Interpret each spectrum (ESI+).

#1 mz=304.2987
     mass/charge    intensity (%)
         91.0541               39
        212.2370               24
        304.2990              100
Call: [M]+ of C21H38N: Benzododecinium, CCCCCCCCCCCC[N+](C)(C)Cc1ccccc1, or an isomer much like it. Confidence 0.97. RT = 5.0 min.
Candidates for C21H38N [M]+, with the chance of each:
- Benzododecinium, CCCCCCCCCCCC[N+](C)(C)Cc1ccccc1 (0.97)
- not listed (0.03)
Annotated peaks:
- 91.0541 = C7H7+
- 212.2370 = C14H30N+
- 304.2990 = precursor

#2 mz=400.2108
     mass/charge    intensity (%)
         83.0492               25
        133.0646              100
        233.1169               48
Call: Ion C23H30NO5+, likely [M+NH4]+ of C23H26O5; structure open. Confidence 0.95. RT = 5.6 min.
Annotated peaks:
- 83.0492 = C5H7O+
- 133.0646 = C9H9O+
- 233.1169 = C14H17O3+

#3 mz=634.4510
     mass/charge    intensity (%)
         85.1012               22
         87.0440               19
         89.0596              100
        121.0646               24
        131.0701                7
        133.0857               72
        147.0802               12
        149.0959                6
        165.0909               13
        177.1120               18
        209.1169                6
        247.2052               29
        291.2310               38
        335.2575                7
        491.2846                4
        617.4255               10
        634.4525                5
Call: Putatively Nonoxynol-9 (C33H60O10, [M+NH4]+): CCCCCCCCCc1ccc(OCCOCCOCCOCCOCCOCCOCCOCCOCCO)cc1 Isomers are not excluded. RT = 5.6 min.
Annotated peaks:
- 85.1012 = C6H13+ from *CCCCCC
- 87.0440 = C4H7O2+
- 89.0596 = C4H9O2+ from *CCOCCO
- 121.0646 = C8H9O+
- 131.0701 = C6H11O3+
- 133.0857 = C6H13O3+ from *CCOCCOCCO
- 147.0802 = C10H11O+
- 149.0959 = C10H13O+
- 165.0909 = C10H13O2+
- 177.1120 = C8H17O4+ from *CCOCCOCCOCCO
- 209.1169 = C12H17O3+
- 247.2052 = C17H27O+ from *CCOc1ccc(CCCCCCCCC)cc1
- 291.2310 = C19H31O2+ from *CCOCCOc1ccc(CCCCCCCCC)cc1
- 335.2575 = C21H35O3+ from *CCOCCOCCOc1ccc(CCCCCCCCC)cc1
- 491.2846 = C24H43O10+ from *c1ccc(OCCOCCOCCOCCOCCOCCOCCOCCOCCO)cc1
- 617.4255 = C33H61O10+
- 634.4525 = precursor

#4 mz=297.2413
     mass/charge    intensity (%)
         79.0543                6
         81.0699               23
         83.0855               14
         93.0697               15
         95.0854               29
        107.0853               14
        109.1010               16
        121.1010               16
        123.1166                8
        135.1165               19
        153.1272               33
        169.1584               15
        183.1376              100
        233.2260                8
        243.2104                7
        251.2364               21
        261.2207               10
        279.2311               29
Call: Ion C18H33O3+, likely [M+H]+ of C18H32O3; structure open. Confidence 0.82. RT = 5.6 min.
Annotated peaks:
- 79.0543 = C6H7+
- 81.0699 = C6H9+
- 83.0855 = C6H11+
- 93.0697 = C7H9+
- 95.0854 = C7H11+
- 107.0853 = C8H11+
- 109.1010 = C8H13+
- 121.1010 = C9H13+
- 123.1166 = C9H15+
- 135.1165 = C10H15+
- 153.1272 = C10H17O+
- 169.1584 = C11H21O+
- 183.1376 = C11H19O2+
- 233.2260 = C17H29+
- 243.2104 = C18H27+
- 251.2364 = C17H31O+
- 261.2207 = C18H29O+
- 279.2311 = C18H31O2+

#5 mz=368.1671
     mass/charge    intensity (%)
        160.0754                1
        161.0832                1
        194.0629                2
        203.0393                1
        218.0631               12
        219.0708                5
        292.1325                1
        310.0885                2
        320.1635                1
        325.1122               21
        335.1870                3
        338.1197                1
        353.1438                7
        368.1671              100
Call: Ion C22H26NO2S+, likely [M+H]+ of C22H25NO2S; structure open. Confidence 0.81. RT = 5.6 min.
Annotated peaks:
- 160.0754 = C10H10NO+
- 194.0629 = C10H12NOS+
- 218.0631 = C12H12NOS+
- 219.0708 = C12H13NOS+•
- 292.1325 = C19H18NO2+
- 310.0885 = C18H16NO2S+
- 320.1635 = C21H22NO2+
- 325.1122 = C19H19NO2S+•
- 335.1870 = C22H25NO2+•
- 338.1197 = C20H20NO2S+
- 353.1438 = C21H23NO2S+•
- 368.1671 = precursor

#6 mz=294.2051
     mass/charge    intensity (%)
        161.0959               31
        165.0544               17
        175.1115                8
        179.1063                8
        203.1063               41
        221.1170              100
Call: Ion formula C17H28NO3+; adduct and structure open. Class: Benzene and substituted derivatives. Confidence 1.00. RT = 5.2 min.
Annotated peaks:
- 161.0959 = C11H13O+
- 165.0544 = C9H9O3+
- 175.1115 = C12H15O+
- 179.1063 = C11H15O2+
- 221.1170 = C13H17O3+

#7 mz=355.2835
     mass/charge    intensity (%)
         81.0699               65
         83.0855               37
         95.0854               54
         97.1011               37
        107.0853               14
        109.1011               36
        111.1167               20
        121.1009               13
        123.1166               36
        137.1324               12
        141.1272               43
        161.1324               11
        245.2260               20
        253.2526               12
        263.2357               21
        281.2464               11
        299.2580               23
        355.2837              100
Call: Ion formula C21H39O4+; adduct and structure open. Confidence 1.00. RT = 5.4 min.
Annotated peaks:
- 81.0699 = C6H9+
- 83.0855 = C6H11+
- 95.0854 = C7H11+
- 97.1011 = C7H13+
- 107.0853 = C8H11+
- 109.1011 = C8H13+
- 111.1167 = C8H15+
- 121.1009 = C9H13+
- 123.1166 = C9H15+
- 137.1324 = C10H17+
- 141.1272 = C9H17O+
- 161.1324 = C12H17+
- 245.2260 = C18H29+
- 253.2526 = C17H33O+
- 263.2357 = C18H31O+
- 281.2464 = C18H33O2+
- 299.2580 = C18H35O3+
- 355.2837 = precursor

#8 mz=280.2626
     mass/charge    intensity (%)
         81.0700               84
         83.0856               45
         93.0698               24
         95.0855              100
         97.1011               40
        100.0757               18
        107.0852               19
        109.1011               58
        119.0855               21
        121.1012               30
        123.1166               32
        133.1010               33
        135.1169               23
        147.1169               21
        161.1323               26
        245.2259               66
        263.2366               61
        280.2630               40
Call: Ion formula C18H34NO+; adduct and structure open. Confidence 0.99. RT = 4.9 min.
Annotated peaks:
- 81.0700 = C6H9+
- 83.0856 = C6H11+
- 93.0698 = C7H9+
- 95.0855 = C7H11+
- 97.1011 = C7H13+
- 100.0757 = C5H10NO+
- 107.0852 = C8H11+
- 109.1011 = C8H13+
- 119.0855 = C9H11+
- 121.1012 = C9H13+
- 123.1166 = C9H15+
- 133.1010 = C10H13+
- 135.1169 = C10H15+
- 147.1169 = C11H15+
- 245.2259 = C18H29+
- 263.2366 = C18H31O+
- 280.2630 = precursor

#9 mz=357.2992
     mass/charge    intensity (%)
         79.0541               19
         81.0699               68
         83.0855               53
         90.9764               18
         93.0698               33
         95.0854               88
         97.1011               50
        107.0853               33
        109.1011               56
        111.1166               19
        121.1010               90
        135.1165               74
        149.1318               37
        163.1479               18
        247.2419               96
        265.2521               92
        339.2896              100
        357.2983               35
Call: Lipid MG 18:1 (C21H40O4, [M+H]+), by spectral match. RT = 5.3 min.
Annotated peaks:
- 81.0699 = C6H9+
- 83.0855 = C6H11+
- 93.0698 = C7H9+
- 95.0854 = C7H11+
- 97.1011 = C7H13+
- 107.0853 = C8H11+
- 109.1011 = C8H13+
- 111.1166 = C8H15+
- 121.1010 = C9H13+
- 135.1165 = C10H15+
- 149.1318 = C11H17+
- 163.1479 = C12H19+
- 247.2419 = C18H31+
- 265.2521 = C18H33O+
- 339.2896 = C21H39O3+
- 357.2983 = precursor

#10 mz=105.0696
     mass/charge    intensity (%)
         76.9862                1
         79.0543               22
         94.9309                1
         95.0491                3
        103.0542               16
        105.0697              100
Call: Ion formula C8H9+; adduct and structure open. Confidence 1.00. RT = 4.8 min.
Annotated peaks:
- 79.0543 = C6H7+
- 105.0697 = precursor

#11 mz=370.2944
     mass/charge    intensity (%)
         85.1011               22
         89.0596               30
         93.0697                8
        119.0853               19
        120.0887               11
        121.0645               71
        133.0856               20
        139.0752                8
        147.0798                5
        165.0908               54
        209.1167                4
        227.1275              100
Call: Ion C21H40NO4+, likely [M+NH4]+ of C21H36O4; structure open. Confidence 0.99. RT = 5.6 min.
Candidates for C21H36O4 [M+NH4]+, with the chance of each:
- CCCCCCC(C)(C)c1ccc(OCCOCCOCCO)cc1 (0.29)
- not listed (0.71)
Annotated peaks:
- 85.1011 = C6H13+
- 93.0697 = C7H9+
- 119.0853 = C9H11+
- 121.0645 = C8H9O+
- 139.0752 = C8H11O2+
- 147.0798 = C10H11O+
- 165.0908 = C10H13O2+
- 227.1275 = C12H19O4+

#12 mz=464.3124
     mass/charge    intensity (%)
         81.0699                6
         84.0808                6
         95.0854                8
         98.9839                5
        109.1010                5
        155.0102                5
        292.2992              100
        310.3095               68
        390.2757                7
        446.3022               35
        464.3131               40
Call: Ion C23H47NO6P+, likely [M+H]+ of C23H46NO6P; structure open. Confidence 0.97. RT = 5.3 min.
Candidates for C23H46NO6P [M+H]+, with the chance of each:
- CCCCCC=CCC=CCCCCCCCCNCCOP(=O)(O)OCC(O)CO (in silico) (0.13)
- not listed (0.87)
Annotated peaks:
- 81.0699 = C6H9+
- 84.0808 = C5H10N+
- 95.0854 = C7H11+
- 98.9839 = H4O4P+
- 109.1010 = C8H13+
- 155.0102 = C3H8O5P+
- 292.2992 = C20H38N+
- 310.3095 = C20H40NO+
- 390.2757 = C20H41NO4P+
- 446.3022 = C23H45NO5P+
- 464.3131 = precursor

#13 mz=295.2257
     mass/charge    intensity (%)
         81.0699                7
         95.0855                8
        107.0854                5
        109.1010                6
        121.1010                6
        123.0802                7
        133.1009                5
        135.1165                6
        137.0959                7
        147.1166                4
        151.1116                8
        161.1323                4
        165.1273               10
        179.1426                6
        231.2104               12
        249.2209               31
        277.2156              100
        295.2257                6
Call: Ion C18H31O3+, likely [M+H]+ of C18H30O3; structure open. Confidence 0.88. RT = 4.8 min.
Candidates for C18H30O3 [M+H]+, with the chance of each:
- 13-(3-oxocyclopenten-1-yl)tridecanoic acid, O=C(O)CCCCCCCCCCCCC1=CC(=O)CC1 (0.08)
- CCCCCC1=C(CCCCCCCC(=O)O)CCC1=O (in silico) (0.04)
- 8-((1R,5S)-2-oxo-5-pentylcyclopent-3-en-1-yl)octanoic acid, CCCCCC1C=CC(=O)C1CCCCCCCC(=O)O (0.04)
- not listed (0.84)
Annotated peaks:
- 81.0699 = C6H9+
- 95.0855 = C7H11+
- 107.0854 = C8H11+
- 109.1010 = C8H13+
- 121.1010 = C9H13+
- 123.0802 = C8H11O+
- 133.1009 = C10H13+
- 135.1165 = C10H15+
- 137.0959 = C9H13O+
- 147.1166 = C11H15+
- 151.1116 = C10H15O+
- 161.1323 = C12H17+
- 165.1273 = C11H17O+
- 179.1426 = C12H19O+
- 231.2104 = C17H27+
- 249.2209 = C17H29O+
- 277.2156 = C18H29O2+
- 295.2257 = precursor

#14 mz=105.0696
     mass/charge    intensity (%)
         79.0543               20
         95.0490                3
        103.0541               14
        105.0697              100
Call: Ion formula C8H9+; adduct and structure open. Confidence 1.00. RT = 5.1 min.
Annotated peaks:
- 79.0543 = C6H7+
- 105.0697 = precursor

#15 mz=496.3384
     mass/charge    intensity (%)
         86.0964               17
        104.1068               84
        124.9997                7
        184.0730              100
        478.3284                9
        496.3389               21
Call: Level 3: LPC 16:0 | C24H50NO7P | [M+H]+. The spectrum gives chain length, not branching or attachment site. RT = 5.0 min.
Annotated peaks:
- 86.0964 = C5H12N+
- 104.1068 = C5H14NO+
- 124.9997 = C2H6O4P+
- 184.0730 = C5H15NO4P+
- 478.3284 = C24H49NO6P+
- 496.3389 = precursor

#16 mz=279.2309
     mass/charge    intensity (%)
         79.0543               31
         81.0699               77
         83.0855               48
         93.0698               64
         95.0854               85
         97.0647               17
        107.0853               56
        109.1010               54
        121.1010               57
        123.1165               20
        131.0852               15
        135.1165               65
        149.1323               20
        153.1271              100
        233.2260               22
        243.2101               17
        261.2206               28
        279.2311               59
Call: Ion formula C18H31O2+; adduct and structure open. Confidence 1.00. RT = 5.6 min.
Annotated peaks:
- 79.0543 = C6H7+
- 81.0699 = C6H9+
- 83.0855 = C6H11+
- 93.0698 = C7H9+
- 95.0854 = C7H11+
- 97.0647 = C6H9O+
- 107.0853 = C8H11+
- 109.1010 = C8H13+
- 121.1010 = C9H13+
- 123.1165 = C9H15+
- 131.0852 = C10H11+
- 135.1165 = C10H15+
- 149.1323 = C11H17+
- 153.1271 = C10H17O+
- 233.2260 = C17H29+
- 243.2101 = C18H27+
- 261.2206 = C18H29O+
- 279.2311 = precursor

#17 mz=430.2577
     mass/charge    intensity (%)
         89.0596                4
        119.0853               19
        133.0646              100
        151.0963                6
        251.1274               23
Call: The ion is best explained as C25H36NO5+. RT = 5.2 min.
Annotated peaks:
- 119.0853 = C9H11+
- 133.0646 = C9H9O+
- 151.0963 = C6H15O4+
- 251.1274 = C14H19O4+

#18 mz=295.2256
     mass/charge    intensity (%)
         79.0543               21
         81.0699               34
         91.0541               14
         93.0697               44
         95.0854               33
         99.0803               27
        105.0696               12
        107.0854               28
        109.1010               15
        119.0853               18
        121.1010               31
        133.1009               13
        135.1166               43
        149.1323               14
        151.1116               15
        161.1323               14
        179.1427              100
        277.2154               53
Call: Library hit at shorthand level: FA 18:3;O | C18H30O3 | [M+H]+. The places of the oxygens and of any double bond are not determined. RT = 5.2 min.
Annotated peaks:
- 79.0543 = C6H7+
- 81.0699 = C6H9+
- 91.0541 = C7H7+
- 93.0697 = C7H9+
- 95.0854 = C7H11+
- 99.0803 = C6H11O+
- 105.0696 = C8H9+
- 107.0854 = C8H11+
- 109.1010 = C8H13+
- 119.0853 = C9H11+
- 121.1010 = C9H13+
- 133.1009 = C10H13+
- 135.1166 = C10H15+
- 149.1323 = C11H17+
- 151.1116 = C10H15O+
- 161.1323 = C12H17+
- 179.1427 = C12H19O+
- 277.2154 = C18H29O2+

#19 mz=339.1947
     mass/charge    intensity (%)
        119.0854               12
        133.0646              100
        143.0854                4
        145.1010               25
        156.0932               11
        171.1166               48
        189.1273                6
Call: Ion formula C22H27O3+; adduct and structure open. Confidence 1.00. RT = 4.6 min.
Annotated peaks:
- 119.0854 = C9H11+
- 133.0646 = C9H9O+
- 143.0854 = C11H11+
- 145.1010 = C11H13+
- 156.0932 = C12H12+•
- 171.1166 = C13H15+
- 189.1273 = C13H17O+

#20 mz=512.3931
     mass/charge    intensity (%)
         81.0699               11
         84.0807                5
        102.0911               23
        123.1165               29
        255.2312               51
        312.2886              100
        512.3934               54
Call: Ion formula probably C29H54NO6+. Confidence 0.77. RT = 5.3 min.
Annotated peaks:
- 81.0699 = C6H9+
- 84.0807 = C5H10N+
- 102.0911 = C5H12NO+
- 123.1165 = C9H15+
- 255.2312 = C16H31O2+
- 312.2886 = C19H38NO2+
- 512.3934 = precursor

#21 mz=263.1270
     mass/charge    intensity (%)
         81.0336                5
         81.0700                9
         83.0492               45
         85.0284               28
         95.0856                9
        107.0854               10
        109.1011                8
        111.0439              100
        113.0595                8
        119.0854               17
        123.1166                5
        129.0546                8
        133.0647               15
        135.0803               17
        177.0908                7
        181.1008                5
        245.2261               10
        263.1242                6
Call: Ion formula C15H19O4+; adduct and structure open. Confidence 0.99. RT = 5.3 min.
Annotated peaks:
- 81.0336 = C5H5O+
- 81.0700 = C6H9+
- 83.0492 = C5H7O+
- 85.0284 = C4H5O2+
- 95.0856 = C7H11+
- 107.0854 = C8H11+
- 109.1011 = C8H13+
- 111.0439 = C6H7O2+
- 113.0595 = C6H9O2+
- 119.0854 = C9H11+
- 123.1166 = C9H15+
- 129.0546 = C6H9O3+
- 133.0647 = C9H9O+
- 135.0803 = C9H11O+
- 177.0908 = C11H13O2+
- 181.1008 = C14H13+

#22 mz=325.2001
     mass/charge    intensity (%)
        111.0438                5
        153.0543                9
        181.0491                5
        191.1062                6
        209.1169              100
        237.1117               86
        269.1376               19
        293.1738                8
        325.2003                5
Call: Ion formula probably C18H29O5+. Confidence 0.84. RT = 4.9 min.
Annotated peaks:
- 111.0438 = C6H7O2+
- 153.0543 = C8H9O3+
- 181.0491 = C9H9O4+
- 191.1062 = C12H15O2+
- 209.1169 = C12H17O3+
- 237.1117 = C13H17O4+
- 269.1376 = C14H21O5+
- 293.1738 = C17H25O4+
- 325.2003 = precursor

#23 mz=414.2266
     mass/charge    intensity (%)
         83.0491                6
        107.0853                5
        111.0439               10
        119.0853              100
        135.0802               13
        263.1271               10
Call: Ion C24H32NO5+, likely [M+NH4]+ of C24H28O5; structure open. Confidence 0.96. RT = 5.2 min.
Annotated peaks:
- 83.0491 = C5H7O+
- 107.0853 = C8H11+
- 111.0439 = C6H7O2+
- 119.0853 = C9H11+
- 135.0802 = C9H11O+
- 263.1271 = C15H19O4+

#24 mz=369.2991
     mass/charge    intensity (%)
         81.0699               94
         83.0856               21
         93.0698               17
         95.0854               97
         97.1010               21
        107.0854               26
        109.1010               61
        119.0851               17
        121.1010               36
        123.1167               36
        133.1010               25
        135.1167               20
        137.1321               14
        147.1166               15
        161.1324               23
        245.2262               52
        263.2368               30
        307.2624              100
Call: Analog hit: MG 18:2 | [M+H]+ | delta +14.0157 | +CH2. 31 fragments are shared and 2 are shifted. Ion C22H41O4+, neutral C22H40O4. Probably one more CH2 (methylated form or homolog); the site is not known. Treat the relationship as a lead only. RT = 5.4 min.
Annotated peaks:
- 81.0699 = C6H9+
- 83.0856 = C6H11+
- 93.0698 = C7H9+
- 95.0854 = C7H11+
- 97.1010 = C7H13+
- 107.0854 = C8H11+
- 109.1010 = C8H13+
- 119.0851 = C9H11+
- 121.1010 = C9H13+
- 123.1167 = C9H15+
- 133.1010 = C10H13+
- 135.1167 = C10H15+
- 137.1321 = C10H17+
- 147.1166 = C11H15+
- 161.1324 = C12H17+
- 263.2368 = C18H31O+

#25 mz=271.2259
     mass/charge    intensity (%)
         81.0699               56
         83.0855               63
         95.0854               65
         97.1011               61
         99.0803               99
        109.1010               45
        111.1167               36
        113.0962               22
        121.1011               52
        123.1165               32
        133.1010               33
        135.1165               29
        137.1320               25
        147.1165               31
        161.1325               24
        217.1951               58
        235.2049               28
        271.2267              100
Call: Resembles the [M+H]+ spectrum of 12-Hydroxy lauric acid (O=C(O)CCCCCCCCCCCO, m/z 217.1798); the precursor differs by +C4H6. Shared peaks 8, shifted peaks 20. Formula C16H30O3, [M+H]+. Treat the relationship as a lead only. RT = 5.2 min.
Annotated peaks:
- 81.0699 = C6H9+
- 83.0855 = C6H11+
- 95.0854 = C7H11+
- 97.1011 = C7H13+
- 99.0803 = C6H11O+
- 109.1010 = C8H13+
- 111.1167 = C8H15+
- 113.0962 = C7H13O+
- 121.1011 = C9H13+
- 123.1165 = C9H15+
- 133.1010 = C10H13+
- 135.1165 = C10H15+
- 137.1320 = C10H17+
- 147.1165 = C11H15+
- 217.1951 = C16H25+
- 235.2049 = C16H27O+
- 271.2267 = precursor

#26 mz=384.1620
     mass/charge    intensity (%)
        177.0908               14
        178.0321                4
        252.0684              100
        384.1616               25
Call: Ion C22H26NO3S+, likely [M+H]+ of C22H25NO3S; structure open. Confidence 0.92. RT = 5.3 min.
Annotated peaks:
- 177.0908 = C11H13O2+
- 178.0321 = C9H8NOS+
- 252.0684 = C12H14NO3S+
- 384.1616 = precursor

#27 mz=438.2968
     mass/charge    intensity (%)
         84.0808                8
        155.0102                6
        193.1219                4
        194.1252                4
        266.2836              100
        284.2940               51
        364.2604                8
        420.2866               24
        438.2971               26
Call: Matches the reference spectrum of LPE O-16:1: C21H44NO6P, ion [M+H]+. RT = 5.2 min.
Annotated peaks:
- 84.0808 = C5H10N+
- 155.0102 = C3H8O5P+
- 266.2836 = C18H36N+
- 284.2940 = C18H38NO+
- 364.2604 = C18H39NO4P+
- 420.2866 = C21H43NO5P+
- 438.2971 = precursor

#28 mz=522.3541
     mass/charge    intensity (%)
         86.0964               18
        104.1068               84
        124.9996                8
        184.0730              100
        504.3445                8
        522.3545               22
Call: LPC 18:1, C26H52NO7P, [M+H]+; lysophosphatidylcholine by its class-specific fragments. RT = 5.2 min.
Annotated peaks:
- 86.0964 = C5H12N+
- 104.1068 = C5H14NO+
- 124.9996 = C2H6O4P+
- 184.0730 = C5H15NO4P+
- 504.3445 = C26H51NO6P+
- 522.3545 = precursor

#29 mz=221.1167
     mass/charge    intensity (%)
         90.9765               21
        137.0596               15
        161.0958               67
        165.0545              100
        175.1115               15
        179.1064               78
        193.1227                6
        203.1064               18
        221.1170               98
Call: Ion formula C13H17O3+; adduct and structure open. Confidence 1.00. RT = 5.2 min.
Annotated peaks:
- 137.0596 = C8H9O2+
- 161.0958 = C11H13O+
- 165.0545 = C9H9O3+
- 175.1115 = C12H15O+
- 179.1064 = C11H15O2+
- 193.1227 = C12H17O2+
- 203.1064 = C13H15O2+
- 221.1170 = precursor

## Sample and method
Species: Homo sapiens
MS platform: Q Exactive
Sample metadata: clinical group: no disease reported; method: C18 reverse phase, ESI positive, Q Exactive; extract: methanol-water (1:1); material: tooth powder
Dataset: phase2 1000 teeth
